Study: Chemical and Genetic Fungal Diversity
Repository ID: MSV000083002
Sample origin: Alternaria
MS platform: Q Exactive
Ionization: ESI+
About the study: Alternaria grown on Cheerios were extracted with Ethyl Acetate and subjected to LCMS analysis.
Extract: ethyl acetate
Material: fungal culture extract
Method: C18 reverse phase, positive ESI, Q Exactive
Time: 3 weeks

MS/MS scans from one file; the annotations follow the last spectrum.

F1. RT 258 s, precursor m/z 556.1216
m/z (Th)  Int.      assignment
191.0699  177       C11H11O3+
203.0698  224       C12H11O3+
235.0597  103       C12H11O5+
272.0653  92
273.0745  197       C15H13O5+
309.0380  79        C17H9O6+
311.0526  85
338.0650  161       C18H12NO6+
451.1049  100       C27H17NO6+•
466.1273  410       C28H20NO6+ (loss of C2H2O4)
467.1199  111
494.1219  107       C29H20NO7+ (loss of CH2O3)
495.1003  126
510.1171  183       C29H20NO8+ (loss of CH2O2)
511.1028  105       C29H19O9+ (loss of CH3NO)
512.1340  134       C29H22NO8+ (loss of CO2)
526.0754  86        C28H16NO10+ (loss of C2H6)
529.1117  79        C29H21O10+ (loss of HCN)
538.1115  160       C30H20NO9+ (loss of H2O)
539.0959  118       C30H19O10+ (loss of NH3)
541.0996  168       C29H19NO10+•
556.1218  999       C30H22NO10+ precursor
F2. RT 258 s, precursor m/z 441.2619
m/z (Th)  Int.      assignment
85.0646   98        C5H9O+
121.0645  120       C8H9O+
123.0801  115       C8H11O+
149.0957  86        C10H13O+
173.0956  255       C12H13O+
199.1113  214       C14H15O+
213.0175  104
215.1425  106       C15H19O+
225.1267  158       C16H17O+
281.1521  96        C19H21O2+
309.0747  140
309.1839  310       C21H25O2+
327.0854  503
327.1937  91        C21H27O3+
328.0919  136
337.1793  87        C22H25O3+
387.2304  154       C27H31O2+ (loss of 3 H2O)
405.2410  999       C27H33O3+ (loss of 2 H2O)
406.2442  169
423.2511  670       C27H35O4+ (loss of H2O)
424.2545  124
441.2619  579       C27H37O5+ precursor
F3. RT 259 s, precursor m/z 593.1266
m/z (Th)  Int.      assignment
191.0698  228       C11H11O3+
203.0698  758       C12H11O3+
231.0645  207       C13H11O4+
283.0592  188       C16H11O5+
309.0385  285       C17H9O6+
311.0541  515       C17H11O6+
339.0488  150       C18H11O7+
427.0760  145
439.1189  273
449.1010  151       C28H17O6+
467.1112  463       C28H19O7+
470.0939  154
471.1058  187       C27H19O8+
485.1218  635       C28H21O8+
495.1061  342       C29H19O8+ (loss of CH6O5)
501.1172  177       C28H21O9+ (loss of C2H4O4)
511.1014  195       C29H19O9+ (loss of CH6O4)
513.1164  440       C29H21O9+ (loss of CH4O4)
529.1123  374       C29H21O10+ (loss of CH2O2 + H2O)
539.0959  281       C30H19O10+ (loss of 3 H2O)
557.1058  999       C30H21O11+ (loss of 2 H2O)
558.1099  199
F4. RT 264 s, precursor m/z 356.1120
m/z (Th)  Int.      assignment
115.0539  26
120.0806  44        C8H10N+
137.0595  16
143.0488  42        C10H7O+
147.0801  18
160.0516  26
161.0591  19
166.0860  19
171.0437  57        C11H7O2+
175.0750  44        C11H11O2+
177.0518  28
188.0464  22
196.0941  157
201.0883  89
202.0830  15
203.0698  999       C12H11O3+
204.0732  75
219.0646  97        C12H11O4+
247.0596  30
279.0856  34
307.0802  19
310.1076  18
F5. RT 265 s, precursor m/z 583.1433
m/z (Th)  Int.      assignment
203.0698  50        C12H11O3+
231.0647  93        C13H11O4+
243.0646  91        C14H11O4+
245.0801  51        C14H13O4+
247.0596  51        C13H11O5+
259.0598  49        C14H11O5+
271.0594  41        C15H11O5+
273.0749  138       C15H13O5+
289.0700  79        C15H13O6+
379.1172  50        C22H19O6+
389.1000  46        C23H17O6+
415.1173  60        C25H19O6+
429.1324  81        C26H21O6+
439.1169  46        C27H19O6+
457.1273  152       C27H21O7+
475.1373  43        C27H23O8+
501.1170  129       C28H21O9+ (loss of CH6O4)
519.1270  101       C28H23O10+ (loss of CH2O2 + H2O)
547.1223  50        C29H23O11+ (loss of 2 H2O)
565.1323  401       C29H25O12+ (loss of H2O)
566.1356  66
583.1434  999       C29H27O13+ precursor
F6. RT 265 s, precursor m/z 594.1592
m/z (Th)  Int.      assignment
175.0750  446       C11H11O2+
191.0699  475       C11H11O3+
195.0285  156       C9H7O5+
203.0698  755       C12H11O3+
219.0647  906       C12H11O4+
229.0489  73        C13H9O4+
230.0567  77
247.0595  999       C13H11O5+
273.0751  383       C15H13O5+
286.0834  70
311.0537  152       C17H11O6+
313.0700  556       C17H13O6+
347.0903  180       C21H15O5+
365.1003  188       C21H17O6+
485.1772  76
495.1061  69        C29H19O8+ (loss of CH9NO4)
497.1221  128       C29H21O8+ (loss of CH7NO4)
513.1168  130       C29H21O9+ (loss of CH7NO3)
515.1346  110
541.1118  347       C30H21O10+ (loss of 2 H2O + NH3)
559.1219  380       C30H23O11+ (loss of H2O + NH3)
560.1226  78
F7. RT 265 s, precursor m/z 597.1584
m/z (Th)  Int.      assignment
231.0647  398       C13H11O4+
233.0439  211       C12H9O5+
259.0596  212       C14H11O5+
271.0595  186       C15H11O5+
273.0752  352       C15H13O5+
289.0698  184       C15H13O6+
403.1548  326
443.1497  547
445.1655  217
455.1110  219       C27H19O7+
457.1284  148       C27H21O7+
459.1060  160       C26H19O8+
471.1441  147       C28H23O7+
483.1063  192       C28H19O8+
487.0983  209
489.1549  252       C28H25O8+
501.1171  212       C28H21O9+ (loss of C2H8O4)
505.1119  155       C27H21O10+ (loss of C3H8O3)
547.1226  999       C29H23O11+ (loss of CH6O2)
561.1378  228       C30H25O11+ (loss of 2 H2O)
579.1489  679       C30H27O12+ (loss of H2O)
597.1672  247
F8. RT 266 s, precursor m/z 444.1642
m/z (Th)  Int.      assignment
86.0962   175       C5H12N+
156.1016  283       C8H14NO2+
168.1015  364       C9H14NO2+
191.0698  225       C11H11O3+
193.0492  222       C10H9O4+
217.0490  328       C12H9O4+
235.0596  409       C12H11O5+
259.0595  999       C14H11O5+
271.0595  192       C15H11O5+
310.0703  226       C17H12NO5+
313.0698  177       C17H13O6+
342.0625  219
353.0763  188
399.0814  220
402.1533  180       C21H24NO7+ (loss of C2H2O)
407.2569  457
408.2600  183
425.2670  349
426.1533  281       C23H24NO7+ (loss of H2O)
426.2702  149
427.0582  258
444.1629  269       C23H26NO8+ precursor
F9. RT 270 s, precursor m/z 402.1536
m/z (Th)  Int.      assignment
97.0646   14
111.0075  25
125.0595  24
138.0912  25
149.0595  31
151.0387  301       C8H7O3+
156.1016  292       C8H14NO2+
157.1046  13
168.1015  140       C9H14NO2+
193.0492  79        C10H9O4+
210.1120  19
217.0492  49        C12H9O4+
235.0596  999       C12H11O5+
236.0628  80
236.0907  31
247.0595  82        C13H11O5+
247.1672  20
261.1457  26
263.1614  22
362.0677  15
384.1423  52        C21H22NO6+ (loss of H2O)
402.1527  403       C21H24NO7+ precursor
F10. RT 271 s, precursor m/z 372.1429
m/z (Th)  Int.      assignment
83.0490   20
127.0386  22
151.0385  16
235.0596  36
247.0594  48        C13H11O5+
255.0645  29
271.0831  50
272.0907  43        C15H14NO4+
310.1065  97        C18H16NO4+ (loss of C2H6O2)
318.1114  23
336.1220  215       C20H18NO4+ (loss of 2 H2O)
337.1259  21
354.1324  999       C20H20NO5+ (loss of H2O)
355.1358  105
F11. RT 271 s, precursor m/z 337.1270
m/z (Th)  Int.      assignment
189.0907  107       C12H13O2+
193.0491  481       C10H9O4+
203.1062  921       C13H15O2+
204.1095  80
213.0545  107
213.0903  161       C14H13O2+
217.0853  80        C13H13O3+
219.0647  88        C12H11O4+
226.9506  85
231.1010  492       C14H15O3+
240.9662  234
241.0853  999       C15H13O3+ (loss of C2H8O4)
242.0886  87
243.0646  85        C14H11O4+ (loss of C3H10O3)
245.0439  120
259.0959  579       C15H15O4+ (loss of C2H6O3)
260.0990  59
261.0750  74        C14H13O5+ (loss of C3H8O2)
269.0438  143
277.0702  74        C14H13O6+ (loss of C3H8O)
277.1062  110       C15H17O5+ (loss of C2H4O2)
319.0803  86
F12. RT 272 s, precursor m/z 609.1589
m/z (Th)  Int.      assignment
175.0750  362       C11H11O2+
191.0699  475       C11H11O3+
203.0699  488       C12H11O3+
219.0647  863       C12H11O4+
221.0439  584       C11H9O5+
247.0596  539       C13H11O5+
321.0748  620       C19H13O5+
327.0855  573       C18H15O6+
339.0851  632       C19H15O6+
456.1202  568       C27H20O7+•
471.1017  483
472.1125  440       C27H20O8+•
479.1114  999       C29H19O7+
482.0982  902       C28H18O8+•
487.1380  447       C28H23O8+
489.1165  902       C27H21O9+
497.1216  541       C29H21O8+
515.1324  891       C29H23O9+ (loss of C2H6O4)
531.1274  300       C29H23O10+ (loss of C2H6O3)
555.1269  291       C31H23O10+ (loss of 3 H2O)
559.1215  790       C30H23O11+ (loss of CH6O2)
573.1385  290       C31H25O11+ (loss of 2 H2O)
F13. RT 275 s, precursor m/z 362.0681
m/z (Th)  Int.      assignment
81.0697   48        C6H9+
95.0489   83        C6H7O+
95.0853   56        C7H11+
107.0853  47        C8H11+
119.0852  43        C9H11+
123.0437  130       C7H7O2+
141.0543  52        C7H9O3+
145.1008  52        C11H13+
147.1166  44
221.1165  73
270.0754  134       C15H12NO4+ (loss of C2H4O2S)
271.0828  48
297.1839  43
298.0724  149
302.0473  177       C15H12NO4S+ (loss of C2H4O2)
315.1945  144
316.0627  39
316.1977  45
343.1885  56
344.0576  999       C17H14NO5S+ (loss of H2O)
345.0606  125
362.0680  512       C17H16NO6S+ precursor
F14. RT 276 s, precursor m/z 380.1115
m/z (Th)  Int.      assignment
81.0697   45        C6H9+
95.0489   55        C6H7O+
95.0853   35        C7H11+
107.0853  37        C8H11+
109.1009  50
119.0853  35        C9H11+
123.0437  101       C7H7O2+
139.0387  37        C7H7O3+
191.0698  163       C11H11O3+
203.1424  36
217.0853  67        C13H13O3+
219.0646  117       C12H11O4+
235.1313  34
334.1063  258       C20H16NO4+ (loss of CH2O2)
335.1103  35
343.1887  36
344.0907  116       C21H14NO4+ (loss of 2 H2O)
345.0974  38
347.0776  95        C20H13NO5+•
362.1012  417       C21H16NO5+ (loss of H2O)
363.1045  56
380.1111  999       C21H18NO6+ precursor
F15. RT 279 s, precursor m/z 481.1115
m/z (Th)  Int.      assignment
55.0180   14
68.9968   11
111.0074  26
125.0595  21
137.0594  25
141.0179  65        C6H5O4+
149.0594  11
151.0386  287       C8H7O3+
152.0419  11
193.0490  35
205.0491  44        C11H9O4+
217.0491  31
235.0595  999       C12H11O5+
236.0629  64
247.0595  362       C13H11O5+
248.0627  26
439.2300  23
481.1116  49        C25H21O10+ precursor
F16. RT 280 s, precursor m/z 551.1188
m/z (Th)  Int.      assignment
151.0386  50        C8H7O3+
195.0283  79        C9H7O5+
272.0647  62
273.0743  55        C15H13O5+
311.0900  86        C18H15O5+
324.1216  42
400.0925  38
415.1171  57        C25H19O6+
428.0858  56
443.1118  120       C26H19O7+
445.0899  187       C25H17O8+
456.0824  112       C26H16O8+•
471.1061  457       C27H19O8+ (loss of CH4O4)
472.1088  67
487.1009  101       C27H19O9+ (loss of CH2O2 + H2O)
489.1164  200       C27H21O9+ (loss of CH2O3)
497.0826  43
515.0959  669       C28H19O10+ (loss of 2 H2O)
516.1110  130
533.1067  999       C28H21O11+ (loss of H2O)
534.1100  180
551.1172  657       C28H23O12+ precursor
F17. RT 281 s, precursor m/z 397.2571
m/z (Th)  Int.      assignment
71.0491   159       C4H7O+
81.0697   139       C6H9+
93.0697   127       C7H9+
95.0853   141       C7H11+
107.0853  118       C8H11+
109.1010  220       C8H13+
119.0852  116       C9H11+
121.1009  186       C9H13+
123.0437  146       C7H7O2+
127.1115  118       C8H15O+
135.1165  224       C10H15+
139.0387  470       C7H7O3+
153.0543  999       C8H9O3+
153.1268  167       C10H17O+
163.0749  134       C10H11O2+
225.1270  233
243.1369  210
311.2000  121       C21H27O2+ (loss of CH10O4)
329.2104  135       C21H29O3+ (loss of CH8O3)
357.1664  383
361.2371  162       C22H33O4+ (loss of 2 H2O)
379.2471  609       C22H35O5+ (loss of H2O)
F18. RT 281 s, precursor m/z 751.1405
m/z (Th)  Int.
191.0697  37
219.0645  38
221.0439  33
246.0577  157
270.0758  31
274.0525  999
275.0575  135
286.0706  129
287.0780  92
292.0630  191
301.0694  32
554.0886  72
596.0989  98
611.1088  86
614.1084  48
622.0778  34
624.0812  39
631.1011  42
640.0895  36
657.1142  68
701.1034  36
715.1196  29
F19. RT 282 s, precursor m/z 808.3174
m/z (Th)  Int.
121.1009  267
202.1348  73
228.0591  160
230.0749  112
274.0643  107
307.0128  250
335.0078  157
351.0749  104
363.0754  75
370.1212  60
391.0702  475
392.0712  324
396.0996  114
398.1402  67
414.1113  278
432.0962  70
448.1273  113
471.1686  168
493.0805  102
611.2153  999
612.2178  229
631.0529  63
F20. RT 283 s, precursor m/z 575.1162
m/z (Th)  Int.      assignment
175.0748  160       C11H11O2+
203.0698  608       C12H11O3+
204.0775  320       C12H12O3+•
246.0516  270       C13H10O5+•
307.0591  999       C18H11O5+
309.0385  495       C17H9O6+
311.0540  347       C17H11O6+
323.0537  219       C18H11O6+
439.1174  339       C27H19O6+
451.1216  192
467.1112  570       C28H19O7+
480.0822  212       C28H16O8+•
483.1143  190
485.1221  258       C28H21O8+ (loss of C2H2O4)
493.0911  151       C29H17O8+ (loss of CH6O4)
495.1061  683       C29H19O8+ (loss of CH4O4)
498.0926  234       C28H18O9+•
511.1009  302       C29H19O9+ (loss of CH2O2 + H2O)
513.1168  532       C29H21O9+ (loss of CH2O3)
521.0849  156       C30H17O9+ (loss of 3 H2O)
539.0961  376       C30H19O10+ (loss of 2 H2O)
557.1057  337       C30H21O11+ (loss of H2O)
F21. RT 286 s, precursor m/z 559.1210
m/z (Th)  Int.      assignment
191.0698  226       C11H11O3+
203.0698  189       C12H11O3+
219.0645  237       C12H11O4+
221.0438  261       C11H9O5+
243.0645  716       C14H11O4+
257.0800  156       C15H13O4+
267.0645  148       C16H11O4+
271.0593  245       C15H11O5+
272.0671  641       C15H12O5+•
273.0743  267       C15H13O5+
281.0799  328       C17H13O4+
285.0748  203       C16H13O5+
309.0746  458       C18H13O5+
313.0695  222       C17H13O6+
323.0539  775       C18H11O6+
469.1269  442       C28H21O7+ (loss of C2H2O4)
485.1221  197       C28H21O8+ (loss of C2H2O3)
497.1222  383       C29H21O8+ (loss of CH2O3)
513.1205  205
515.1326  273       C29H23O9+ (loss of CO2)
541.1121  523       C30H21O10+ (loss of H2O)
559.1215  999       C30H23O11+ precursor
F22. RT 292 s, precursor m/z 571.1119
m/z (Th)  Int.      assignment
181.0854  162
243.0645  138       C14H11O4+
255.0646  205       C15H11O4+
271.0593  119       C15H11O5+
272.0909  372
273.0749  463
280.0918  157
282.1075  429
283.0592  999       C16H11O5+
439.0338  140
449.0914  122       C25H12FN5O3+•
451.1068  276       C25H14FN5O3+•
477.0854  225
478.0932  149
494.0877  453
495.0957  510       C24H12FN8O4+ (loss of C2H4O3)
509.1115  404       C25H14FN8O4+ (loss of CH2O3)
521.0748  179
527.1228  139       C25H16FN8O5+ (loss of CO2)
535.0912  192
553.0983  337       C26H14FN8O6+ (loss of H2O)
571.1120  991       C26H16FN8O7+ precursor
F23. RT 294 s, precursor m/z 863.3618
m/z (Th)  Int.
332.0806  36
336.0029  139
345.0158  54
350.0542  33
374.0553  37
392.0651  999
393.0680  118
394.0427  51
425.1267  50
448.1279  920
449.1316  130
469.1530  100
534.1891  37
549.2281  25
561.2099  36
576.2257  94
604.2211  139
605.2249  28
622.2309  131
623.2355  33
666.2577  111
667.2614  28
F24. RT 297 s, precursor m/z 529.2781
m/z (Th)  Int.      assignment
67.0542   81        C5H7+
85.0646   203       C5H9O+
95.0489   118       C6H7O+
95.0853   61        C7H11+
105.0696  61        C8H9+
113.0593  193       C6H9O2+
121.0645  59        C8H9O+
123.0801  76        C8H11O+
157.1007  209       C12H13+
159.1163  150       C12H15+
161.0956  61        C11H13O+
173.0956  62        C12H13O+
265.1580  383       C19H21O+
283.1685  63        C19H23O2+
295.2046  136       C21H27O+
349.2149  70        C24H29O2+
389.2463  58        C27H33O2+
407.2562  248       C27H35O3+
453.2258  133       C27H33O6+ (loss of C3H8O2)
485.2884  86        C29H41O6+ (loss of CO2)
511.2673  202       C30H39O7+ (loss of H2O)
529.2765  999       C30H41O8+ precursor
F25. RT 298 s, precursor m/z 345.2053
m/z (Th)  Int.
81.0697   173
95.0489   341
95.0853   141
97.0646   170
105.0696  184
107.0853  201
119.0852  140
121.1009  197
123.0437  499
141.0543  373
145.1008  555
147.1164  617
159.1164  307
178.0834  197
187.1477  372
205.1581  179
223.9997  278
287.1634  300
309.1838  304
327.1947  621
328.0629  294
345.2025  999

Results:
F1 (556.1216): Likely formula C30H21NO10 ([M+H]+, ion C30H22NO10+).
F2 (441.2619): The ion is C27H37O5+.
F3 (593.1266): Likely formula C30H24O13 ([M+H]+, ion C30H25O13+).
F4 (356.1120): The ion is C19H18NO6+. Class: Benzene and substituted derivatives.
F5 (583.1433): The ion is C29H27O13+.
F6 (594.1592): Likely formula C30H24O12 ([M+NH4]+, ion C30H28NO12+).
F7 (597.1584): Likely formula C30H28O13 ([M+H]+, ion C30H29O13+).
F8 (444.1642): Likely formula C23H25NO8 ([M+H]+, ion C23H26NO8+).
F9 (402.1536): The ion is C21H24NO7+.
F10 (372.1429): Likely formula C20H21NO6 ([M+H]+, ion C20H22NO6+).
F11 (337.1270): Likely formula C17H20O7 ([M+H]+, ion C17H21O7+).
F12 (609.1589): Tentative composition C31H29O13+.
F13 (362.0681): Likely formula C17H15NO6S ([M+H]+, ion C17H16NO6S+).
F14 (380.1115): Tentative composition C21H18NO6+.
F15 (481.1115): The ion is C25H21O10+.
F16 (551.1188): Likely formula C28H22O12 ([M+H]+, ion C28H23O12+).
F17 (397.2571): The ion is C22H37O6+. Class: Prenol lipids.
F18 (751.1405): Not annotated.
F19 (808.3174): Unknown.
F20 (575.1162): Likely formula C30H22O12 ([M+H]+, ion C30H23O12+).
F21 (559.1210): Likely formula C30H22O11 ([M+H]+, ion C30H23O11+).
F22 (571.1119): C26H16FN8O7+ fits the precursor and fragments; [M+H]+ of C26H15FN8O7. Structure not assigned.
F23 (863.3618): No confident match or formula.
F24 (529.2781): The ion is C30H41O8+.
F25 (345.2053): No annotation.
